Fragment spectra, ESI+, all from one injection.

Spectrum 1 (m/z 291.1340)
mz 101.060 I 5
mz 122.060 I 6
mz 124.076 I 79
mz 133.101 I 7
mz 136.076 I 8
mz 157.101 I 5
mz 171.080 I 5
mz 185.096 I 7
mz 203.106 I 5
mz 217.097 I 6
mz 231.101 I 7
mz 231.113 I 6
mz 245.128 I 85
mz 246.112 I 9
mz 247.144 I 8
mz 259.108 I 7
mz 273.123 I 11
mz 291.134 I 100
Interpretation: Composition C15H19N2O4+; not identified further. Confidence 0.97. RT 3.7 min.
Annotated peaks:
  291.134 = C15H19N2O4+ (precursor)
  273.123 = C15H17N2O3+ loss of H2O
  259.108 = C14H15N2O3+ loss of CH4O
  247.144 = C14H19N2O2+ loss of CO2
  246.112 = C14H16NO3+ loss of CH3NO
  245.128 = C14H17N2O2+ loss of CH2O2
  231.113 = C13H15N2O2+ loss of C2H4O2
  231.101 = C14H15O3+ loss of CH4N2O
  217.097 = C12H13N2O2+ loss of C3H6O2
  203.106 = C13H15O2+ loss of C2H4N2O2
  185.096 = C13H13O+ loss of C2H6N2O3
  171.080 = C12H11O+ loss of C3H8N2O3
  157.101 = C12H13+ loss of C3H6N2O4
  136.076 = C8H10NO+ loss of C7H9NO3
  133.101 = C10H13+ loss of C5H6N2O4
  124.076 = C7H10NO+ loss of C8H9NO3
  122.060 = C7H8NO+ loss of C8H11NO3
  101.060 = C5H9O2+ loss of C10H10N2O2

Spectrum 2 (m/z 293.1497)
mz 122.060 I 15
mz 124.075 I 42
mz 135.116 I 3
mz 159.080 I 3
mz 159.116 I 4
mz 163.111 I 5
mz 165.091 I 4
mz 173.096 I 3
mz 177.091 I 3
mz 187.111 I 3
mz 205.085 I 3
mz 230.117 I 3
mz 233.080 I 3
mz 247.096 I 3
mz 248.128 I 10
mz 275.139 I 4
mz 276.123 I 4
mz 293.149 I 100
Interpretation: Likely formula C15H20N2O4 ([M+H]+, ion C15H21N2O4+). Confidence 0.83. RT 3.7 min.
Annotated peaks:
  293.149 = C15H21N2O4+ (precursor)
  276.123 = C15H18NO4+ loss of NH3
  275.139 = C15H19N2O3+ loss of H2O
  248.128 = C14H18NO3+ loss of CH3NO
  247.096 = C14H15O4+ loss of CH6N2
  233.080 = C13H13O4+ loss of C2H8N2
  230.117 = C14H16NO2+ loss of CH5NO2
  205.085 = C12H13O3+ loss of C3H8N2O
  187.111 = C13H15O+ loss of C2H6N2O3
  177.091 = C11H13O2+ loss of C4H8N2O2
  173.096 = C12H13O+ loss of C3H8N2O3
  165.091 = C10H13O2+ loss of C5H8N2O2
  163.111 = C11H15O+ loss of C4H6N2O3
  159.116 = C12H15+ loss of C3H6N2O4
  159.080 = C11H11O+ loss of C4H10N2O3
  135.116 = C10H15+ loss of C5H6N2O4
  124.075 = C7H10NO+ loss of C8H11NO3
  122.060 = C7H8NO+ loss of C8H13NO3

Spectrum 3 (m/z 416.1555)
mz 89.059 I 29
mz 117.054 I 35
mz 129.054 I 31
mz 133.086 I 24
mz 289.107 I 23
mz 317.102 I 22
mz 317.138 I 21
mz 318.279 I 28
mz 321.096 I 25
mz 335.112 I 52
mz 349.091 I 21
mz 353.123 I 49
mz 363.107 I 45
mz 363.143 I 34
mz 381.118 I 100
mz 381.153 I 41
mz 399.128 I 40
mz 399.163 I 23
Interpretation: Likely formula C18H22O10 ([M+NH4]+, ion C18H26NO10+). Confidence 0.95. RT 3.7 min.
Annotated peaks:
  399.128 = C18H23O10+ loss of NH3
  381.118 = C18H21O9+ loss of H2O + NH3
  363.107 = C18H19O8+ loss of 2 H2O + NH3
  353.123 = C17H21O8+ loss of CH5NO2
  349.091 = C17H17O8+ loss of CH9NO2
  335.112 = C17H19O7+ loss of CH7NO3
  321.096 = C16H17O7+ loss of C2H9NO3
  317.102 = C17H17O6+ loss of CH9NO4
  289.107 = C16H17O5+ loss of C2H9NO5
  133.086 = C6H13O3+
  129.054 = C6H9O3+
  117.054 = C5H9O3+
  89.059 = C4H9O2+

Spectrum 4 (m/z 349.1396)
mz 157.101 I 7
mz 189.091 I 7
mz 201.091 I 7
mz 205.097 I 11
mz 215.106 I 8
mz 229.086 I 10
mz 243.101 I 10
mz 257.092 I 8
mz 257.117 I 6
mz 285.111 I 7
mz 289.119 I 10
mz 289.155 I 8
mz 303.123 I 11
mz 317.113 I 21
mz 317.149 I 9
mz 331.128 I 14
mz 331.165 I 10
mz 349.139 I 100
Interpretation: Tentative composition C17H21N2O6+. Confidence 0.86. RT 3.7 min.
Annotated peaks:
  349.139 = C17H21N2O6+ (precursor)
  331.128 = C17H19N2O5+ loss of H2O
  317.113 = C16H17N2O5+ loss of CH4O
  289.119 = C15H17N2O4+ loss of C2H4O2
  257.117 = C16H17O3+ loss of CH4N2O3
  257.092 = C14H13N2O3+ loss of C3H8O3
  243.101 = C15H15O3+ loss of C2H6N2O3
  229.086 = C14H13O3+ loss of C3H8N2O3
  215.106 = C14H15O2+ loss of C3H6N2O4
  205.097 = C11H13N2O2+ loss of C6H8O4
  201.091 = C13H13O2+ loss of C4H8N2O4
  189.091 = C12H13O2+ loss of C5H8N2O4
  157.101 = C12H13+ loss of C5H8N2O6

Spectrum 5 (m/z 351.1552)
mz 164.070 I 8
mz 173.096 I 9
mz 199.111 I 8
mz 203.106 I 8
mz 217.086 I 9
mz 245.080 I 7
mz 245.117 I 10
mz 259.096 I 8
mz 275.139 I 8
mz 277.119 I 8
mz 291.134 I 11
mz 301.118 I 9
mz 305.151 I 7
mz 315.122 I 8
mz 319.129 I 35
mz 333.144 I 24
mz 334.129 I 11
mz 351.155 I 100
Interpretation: Composition C17H23N2O6+; not identified further. Confidence 1.00. RT 3.7 min.
Annotated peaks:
  351.155 = C17H23N2O6+ (precursor)
  334.129 = C17H20NO6+ loss of NH3
  333.144 = C17H21N2O5+ loss of H2O
  319.129 = C16H19N2O5+ loss of CH4O
  301.118 = C16H17N2O4+ loss of CH6O2
  291.134 = C15H19N2O4+ loss of C2H4O2
  275.139 = C15H19N2O3+ loss of C2H4O3
  259.096 = C15H15O4+ loss of C2H8N2O2
  245.117 = C15H17O3+ loss of C2H6N2O3
  245.080 = C14H13O4+ loss of C3H10N2O2
  217.086 = C13H13O3+ loss of C4H10N2O3
  203.106 = C13H15O2+ loss of C4H8N2O4
  199.111 = C14H15O+ loss of C3H8N2O5
  173.096 = C12H13O+ loss of C5H10N2O5
  164.070 = C9H10NO2+ loss of C8H13NO4

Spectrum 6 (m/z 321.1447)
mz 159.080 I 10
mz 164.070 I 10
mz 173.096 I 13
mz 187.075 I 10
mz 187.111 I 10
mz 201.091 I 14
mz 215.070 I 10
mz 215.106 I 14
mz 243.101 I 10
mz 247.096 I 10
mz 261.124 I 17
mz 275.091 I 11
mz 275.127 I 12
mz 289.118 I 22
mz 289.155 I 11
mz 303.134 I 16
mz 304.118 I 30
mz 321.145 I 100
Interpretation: Composition C16H21N2O5+; not identified further. Confidence 0.95. RT 3.7 min.
Annotated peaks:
  321.145 = C16H21N2O5+ (precursor)
  304.118 = C16H18NO5+ loss of NH3
  303.134 = C16H19N2O4+ loss of H2O
  289.118 = C15H17N2O4+ loss of CH4O
  275.091 = C15H15O5+ loss of CH6N2
  261.124 = C14H17N2O3+ loss of C2H4O2
  247.096 = C14H15O4+ loss of C2H6N2O
  243.101 = C15H15O3+ loss of CH6N2O2
  215.106 = C14H15O2+ loss of C2H6N2O3
  215.070 = C13H11O3+ loss of C3H10N2O2
  201.091 = C13H13O2+ loss of C3H8N2O3
  187.111 = C13H15O+ loss of C3H6N2O4
  187.075 = C12H11O2+ loss of C4H10N2O3
  173.096 = C12H13O+ loss of C4H8N2O4
  164.070 = C9H10NO2+ loss of C7H11NO3
  159.080 = C11H11O+ loss of C5H10N2O4

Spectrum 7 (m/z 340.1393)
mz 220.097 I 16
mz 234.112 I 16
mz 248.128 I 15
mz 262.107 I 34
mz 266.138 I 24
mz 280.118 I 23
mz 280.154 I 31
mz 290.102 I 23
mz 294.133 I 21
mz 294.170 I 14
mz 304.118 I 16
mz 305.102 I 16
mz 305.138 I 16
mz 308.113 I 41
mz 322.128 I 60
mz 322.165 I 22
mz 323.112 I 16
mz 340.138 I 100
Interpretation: Composition C16H22NO7+; not identified further. Confidence 0.99. RT 3.7 min.
Annotated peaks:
  340.138 = C16H22NO7+ (precursor)
  323.112 = C16H19O7+ loss of NH3
  322.128 = C16H20NO6+ loss of H2O
  308.113 = C15H18NO6+ loss of CH4O
  305.102 = C16H17O6+ loss of H2O + NH3
  304.118 = C16H18NO5+ loss of 2 H2O
  294.133 = C15H20NO5+ loss of CH2O2
  290.102 = C15H16NO5+ loss of CH6O2
  280.118 = C14H18NO5+ loss of C2H4O2
  266.138 = C14H20NO4+ loss of C2H2O3
  262.107 = C14H16NO4+ loss of C2H6O3
  248.128 = C14H18NO3+ loss of C2H4O4
  234.112 = C13H16NO3+ loss of C3H6O4
  220.097 = C12H14NO3+ loss of C4H8O4

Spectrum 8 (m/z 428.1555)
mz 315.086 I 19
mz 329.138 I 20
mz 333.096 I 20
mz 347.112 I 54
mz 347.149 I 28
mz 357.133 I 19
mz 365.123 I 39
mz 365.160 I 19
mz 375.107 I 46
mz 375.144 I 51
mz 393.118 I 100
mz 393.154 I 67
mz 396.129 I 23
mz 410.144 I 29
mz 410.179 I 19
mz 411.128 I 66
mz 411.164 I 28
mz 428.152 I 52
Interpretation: Composition C19H26NO10+; not identified further. Confidence 0.99. RT 3.7 min.
Annotated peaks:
  428.152 = C19H26NO10+ (precursor)
  411.128 = C19H23O10+ loss of NH3
  410.144 = C19H24NO9+ loss of H2O
  396.129 = C18H22NO9+ loss of CH4O
  393.118 = C19H21O9+ loss of H2O + NH3
  375.107 = C19H19O8+ loss of 2 H2O + NH3
  365.123 = C18H21O8+ loss of CH5NO2
  347.112 = C18H19O7+ loss of CH7NO3
  333.096 = C17H17O7+ loss of C2H9NO3
  315.086 = C17H15O6+ loss of C2H11NO4

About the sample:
Mass spectrometer: Orbitrap Fusion Lumos
This injection: method: positive mode, MS2, Orbitrap Fusion Lumos; material: marine dissolved organic matter
Dataset: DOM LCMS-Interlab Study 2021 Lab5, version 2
